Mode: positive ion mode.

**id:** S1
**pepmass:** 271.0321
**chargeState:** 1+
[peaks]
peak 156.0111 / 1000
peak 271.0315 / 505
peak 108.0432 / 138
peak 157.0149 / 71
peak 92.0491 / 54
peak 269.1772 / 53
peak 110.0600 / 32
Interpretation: Putatively sulfamethizole (C9H10N4O2S2, [M+H]+): Cc1nnc(NS(=O)(=O)c2ccc(N)cc2)s1. Compound class: Benzene and substituted derivatives. Retention time: 140 s.
Peak formulas, by exact mass: m/z 92.0491 C6H6N+ (loss of C3H5N3O2S2); m/z 156.0111 C6H6NO2S+ (loss of C3H5N3S); m/z 271.0315 precursor

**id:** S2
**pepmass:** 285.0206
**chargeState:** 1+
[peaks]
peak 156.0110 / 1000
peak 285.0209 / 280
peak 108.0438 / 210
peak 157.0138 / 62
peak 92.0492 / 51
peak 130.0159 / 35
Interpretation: [M+H]+ of C10H9ClN4O2S: Sulfachloropyridazine, Nc1ccc(S(=O)(=O)Nc2ccc(Cl)nn2)cc1. Likely class: Benzene and substituted derivatives. (p = 0.91). Retention time: 151 s.
Candidates for C10H9ClN4O2S [M+H]+, with the chance of each: Sulfachloropyridazine, Nc1ccc(S(=O)(=O)Nc2ccc(Cl)nn2)cc1 (91%); Sulfaclozine, Nc1ccc(S(=O)(=O)Nc2cncc(Cl)n2)cc1 (4%); not listed (5%)
Peak formulas, by exact mass: m/z 92.0492 C6H6N+ (loss of C4H4ClN3O2S); m/z 108.0438 C6H6NO+ (loss of C4H4ClN3OS); m/z 156.0110 C6H6NO2S+ (loss of C4H4ClN3); m/z 285.0209 precursor

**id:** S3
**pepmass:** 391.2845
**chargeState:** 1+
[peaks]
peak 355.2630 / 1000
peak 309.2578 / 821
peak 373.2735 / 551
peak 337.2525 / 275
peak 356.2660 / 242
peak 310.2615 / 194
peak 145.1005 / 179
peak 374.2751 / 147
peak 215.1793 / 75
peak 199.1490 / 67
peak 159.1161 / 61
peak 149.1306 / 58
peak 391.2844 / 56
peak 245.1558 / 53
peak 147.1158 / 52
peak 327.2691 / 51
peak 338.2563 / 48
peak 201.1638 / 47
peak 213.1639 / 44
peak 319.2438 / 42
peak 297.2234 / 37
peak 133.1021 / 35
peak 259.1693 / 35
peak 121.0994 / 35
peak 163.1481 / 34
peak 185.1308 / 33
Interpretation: C24H38O4, seen as [M+H]+. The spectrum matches 12-Ketolithocholic acid, CC(CCC(=O)O)C1CCC2C3CCC4CC(O)CCC4(C)C3CC(=O)C12C (MSI level 2). (Lipids and lipid-like molecules / Steroids and steroid derivatives). Retention time: 232 s.
Peak formulas, by exact mass: m/z 145.1005 C11H13+; m/z 163.1481 C12H19+; m/z 201.1638 C15H21+ (loss of C9H18O4); m/z 213.1639 C16H21+ (loss of C8H18O4); m/z 215.1793 C16H23+ (loss of C8H16O4); m/z 259.1693 C17H23O2+ (loss of C7H16O2); m/z 309.2578 C23H33+ (loss of CH6O4); m/z 337.2525 C24H33O+ (loss of 3 H2O); m/z 355.2630 C24H35O2+ (loss of 2 H2O); m/z 373.2735 C24H37O3+ (loss of H2O); m/z 391.2844 precursor

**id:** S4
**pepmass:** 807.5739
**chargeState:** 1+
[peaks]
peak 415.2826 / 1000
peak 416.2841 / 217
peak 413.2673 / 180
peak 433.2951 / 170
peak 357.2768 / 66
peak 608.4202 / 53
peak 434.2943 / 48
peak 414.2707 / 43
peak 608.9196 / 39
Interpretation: Ion formula C48H80NaO8+; adduct and structure open. Likely class: Steroids and steroid derivatives. (p = 1.00). Retention time: 252 s.
Peak formulas, by exact mass: m/z 413.2673 C26H37O4+; m/z 433.2951 C26H41O5+

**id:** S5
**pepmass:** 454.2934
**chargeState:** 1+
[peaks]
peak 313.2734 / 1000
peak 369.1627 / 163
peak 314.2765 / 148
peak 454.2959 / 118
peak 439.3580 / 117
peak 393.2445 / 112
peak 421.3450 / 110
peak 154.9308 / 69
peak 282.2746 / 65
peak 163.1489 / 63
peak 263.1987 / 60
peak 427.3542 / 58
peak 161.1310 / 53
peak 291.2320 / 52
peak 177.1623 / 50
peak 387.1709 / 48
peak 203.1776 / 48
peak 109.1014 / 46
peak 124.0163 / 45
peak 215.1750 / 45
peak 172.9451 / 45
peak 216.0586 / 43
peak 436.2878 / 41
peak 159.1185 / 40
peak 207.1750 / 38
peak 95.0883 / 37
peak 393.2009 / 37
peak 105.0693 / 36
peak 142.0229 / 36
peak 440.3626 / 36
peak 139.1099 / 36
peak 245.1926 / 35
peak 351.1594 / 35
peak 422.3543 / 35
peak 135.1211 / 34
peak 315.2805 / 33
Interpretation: lysophosphatidylethanolamine; LPE 16:0; C21H44NO7P; [M+H]+. The spectrum gives chain length, not branching or attachment site. Retention time: 282 s.
Peak formulas, by exact mass: m/z 109.1014 C8H13+; m/z 124.0163 C2H7NO3P+; m/z 291.2320 C19H31O2+ (loss of C2H14NO5P); m/z 313.2734 C19H37O3+ (loss of C2H8NO4P); m/z 454.2959 precursor

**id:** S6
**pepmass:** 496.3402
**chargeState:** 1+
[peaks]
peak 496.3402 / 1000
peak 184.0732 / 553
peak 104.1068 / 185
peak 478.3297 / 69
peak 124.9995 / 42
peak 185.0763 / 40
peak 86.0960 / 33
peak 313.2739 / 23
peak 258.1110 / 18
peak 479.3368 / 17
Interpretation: Level 3: LPC 16:0 | C24H50NO7P | [M+H]+. Retention time: 286 s.
Peak formulas, by exact mass: m/z 86.0960 C5H12N+; m/z 104.1068 C5H14NO+; m/z 124.9995 C2H6O4P+; m/z 184.0732 C5H15NO4P+; m/z 313.2739 C19H37O3+ (loss of C5H14NO4P); m/z 478.3297 C24H49NO6P+ (loss of H2O); m/z 496.3402 precursor

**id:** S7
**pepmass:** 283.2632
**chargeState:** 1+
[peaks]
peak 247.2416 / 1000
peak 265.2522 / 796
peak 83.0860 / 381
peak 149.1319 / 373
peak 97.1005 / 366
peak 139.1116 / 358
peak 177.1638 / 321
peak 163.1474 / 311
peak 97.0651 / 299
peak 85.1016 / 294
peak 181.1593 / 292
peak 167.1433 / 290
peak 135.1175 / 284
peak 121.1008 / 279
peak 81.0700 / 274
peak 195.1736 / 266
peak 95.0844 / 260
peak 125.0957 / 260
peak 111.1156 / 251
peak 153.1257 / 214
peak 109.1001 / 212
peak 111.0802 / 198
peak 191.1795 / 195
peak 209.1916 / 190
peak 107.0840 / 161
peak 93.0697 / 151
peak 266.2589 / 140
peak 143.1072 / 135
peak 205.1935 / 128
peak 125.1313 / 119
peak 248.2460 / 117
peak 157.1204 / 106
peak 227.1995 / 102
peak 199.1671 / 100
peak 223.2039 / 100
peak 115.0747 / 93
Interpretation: Ion formula C18H35O2+; adduct and structure open. (p = 1.00). Retention time: 326 s.
Peak formulas, by exact mass: m/z 81.0700 C6H9+; m/z 83.0860 C6H11+; m/z 85.1016 C6H13+ (loss of C12H22O2); m/z 93.0697 C7H9+ (loss of C11H26O2); m/z 95.0844 C7H11+ (loss of C11H24O2); m/z 97.0651 C6H9O+ (loss of C12H26O); m/z 97.1005 C7H13+ (loss of C11H22O2); m/z 109.1001 C8H13+ (loss of C10H22O2); m/z 111.0802 C7H11O+ (loss of C11H24O); m/z 111.1156 C8H15+ (loss of C10H20O2); m/z 115.0747 C6H11O2+ (loss of C12H24); m/z 121.1008 C9H13+ (loss of C9H22O2); m/z 125.0957 C8H13O+ (loss of C10H22O); m/z 125.1313 C9H17+ (loss of C9H18O2); m/z 135.1175 C10H15+ (loss of C8H20O2); m/z 139.1116 C9H15O+ (loss of C9H20O); m/z 143.1072 C8H15O2+ (loss of C10H20); m/z 149.1319 C11H17+ (loss of C7H18O2); m/z 167.1433 C11H19O+ (loss of C7H16O); m/z 195.1736 C13H23O+ (loss of C5H12O); m/z 227.1995 C14H27O2+ (loss of C4H8); m/z 247.2416 C18H31+ (loss of 2 H2O); m/z 265.2522 C18H33O+ (loss of H2O)

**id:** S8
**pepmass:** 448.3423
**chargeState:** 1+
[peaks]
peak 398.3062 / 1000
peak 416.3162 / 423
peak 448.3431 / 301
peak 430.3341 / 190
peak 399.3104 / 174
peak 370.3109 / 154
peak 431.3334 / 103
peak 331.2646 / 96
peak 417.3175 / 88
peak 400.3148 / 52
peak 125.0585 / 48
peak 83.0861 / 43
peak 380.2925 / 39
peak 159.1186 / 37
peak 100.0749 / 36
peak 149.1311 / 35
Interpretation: Ion formula C27H46NO4+; adduct and structure open. (p = 0.91). Retention time: 392 s.
Peak formulas, by exact mass: m/z 83.0861 C6H11+; m/z 125.0585 C7H9O2+; m/z 370.3109 C25H40NO+ (loss of C2H6O3); m/z 398.3062 C26H40NO2+ (loss of CH6O2); m/z 416.3162 C26H42NO3+ (loss of CH4O); m/z 448.3431 precursor
